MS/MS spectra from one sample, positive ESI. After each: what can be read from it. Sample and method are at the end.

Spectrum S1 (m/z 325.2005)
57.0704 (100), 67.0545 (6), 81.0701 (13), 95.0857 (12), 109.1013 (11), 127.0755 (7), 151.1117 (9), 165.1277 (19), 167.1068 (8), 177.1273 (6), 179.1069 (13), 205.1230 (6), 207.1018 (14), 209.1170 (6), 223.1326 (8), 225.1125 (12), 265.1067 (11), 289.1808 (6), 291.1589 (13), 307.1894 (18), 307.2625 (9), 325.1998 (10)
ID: The ion is C18H29O5+. Elutes at 3.5 min.
Peak formulas, by exact mass: 57.0704 C4H9+ | 67.0545 C5H7+ | 81.0701 C6H9+ | 95.0857 C7H11+ | 109.1013 C8H13+ | 127.0755 C7H11O2+ (C11H18O3 lost) | 151.1117 C10H15O+ (C8H14O4 lost) | 165.1277 C11H17O+ (C7H12O4 lost) | 167.1068 C10H15O2+ (C8H14O3 lost) | 177.1273 C12H17O+ (C6H12O4 lost) | 179.1069 C11H15O2+ (C7H14O3 lost) | 205.1230 C13H17O2+ (C5H12O3 lost) | 207.1018 C12H15O3+ (C6H14O2 lost) | 209.1170 C12H17O3+ (C6H12O2 lost) | 223.1326 C13H19O3+ (C5H10O2 lost) | 225.1125 C12H17O4+ (C6H12O lost) | 289.1808 C18H25O3+ (2 H2O lost) | 291.1589 C17H23O4+ (CH6O lost) | 307.1894 C18H27O4+ (H2O lost) | 325.1998 precursor

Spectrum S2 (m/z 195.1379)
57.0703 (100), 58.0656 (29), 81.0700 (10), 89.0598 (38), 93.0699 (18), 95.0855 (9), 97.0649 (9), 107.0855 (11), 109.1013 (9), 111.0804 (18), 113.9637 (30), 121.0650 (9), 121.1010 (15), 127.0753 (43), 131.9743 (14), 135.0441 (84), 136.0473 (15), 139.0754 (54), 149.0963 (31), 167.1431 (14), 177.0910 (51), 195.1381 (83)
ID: C12H19O2+; most likely C12H18O2 as [M+H]+. No structure assigned. Elutes at 3.5 min.
Peak formulas, by exact mass: 57.0703 C4H9+ (C8H10O2 lost) | 81.0700 C6H9+ (C6H10O2 lost) | 93.0699 C7H9+ (C5H10O2 lost) | 95.0855 C7H11+ (C5H8O2 lost) | 97.0649 C6H9O+ (C6H10O lost) | 107.0855 C8H11+ (C4H8O2 lost) | 109.1013 C8H13+ (C4H6O2 lost) | 111.0804 C7H11O+ (C5H8O lost) | 121.0650 C8H9O+ (C4H10O lost) | 121.1010 C9H13+ (C3H6O2 lost) | 127.0753 C7H11O2+ (C5H8 lost) | 139.0754 C8H11O2+ (C4H8 lost) | 149.0963 C10H13O+ (C2H6O lost) | 167.1431 C11H19O+ (CO lost) | 195.1381 precursor

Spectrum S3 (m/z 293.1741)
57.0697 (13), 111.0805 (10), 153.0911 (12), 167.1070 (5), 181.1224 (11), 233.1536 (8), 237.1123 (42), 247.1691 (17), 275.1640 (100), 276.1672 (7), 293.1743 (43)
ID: The ion is C17H25O4+. Elutes at 3.5 min.
Peak formulas, by exact mass: 57.0697 C4H9+ | 111.0805 C7H11O+ (C10H14O3 lost) | 153.0911 C9H13O2+ (C8H12O2 lost) | 167.1070 C10H15O2+ (C7H10O2 lost) | 181.1224 C11H17O2+ (C6H8O2 lost) | 233.1536 C15H21O2+ (C2H4O2 lost) | 237.1123 C13H17O4+ (C4H8 lost) | 247.1691 C16H23O2+ (CH2O2 lost) | 275.1640 C17H23O3+ (H2O lost) | 293.1743 precursor

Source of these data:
Source given for the study: environmental samples
Mass spectrometer: Q Exactive
Preparation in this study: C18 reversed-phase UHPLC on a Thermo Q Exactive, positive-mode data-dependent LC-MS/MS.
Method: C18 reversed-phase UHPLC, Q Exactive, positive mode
Study: EMP 500 Metabolomics
Keywords: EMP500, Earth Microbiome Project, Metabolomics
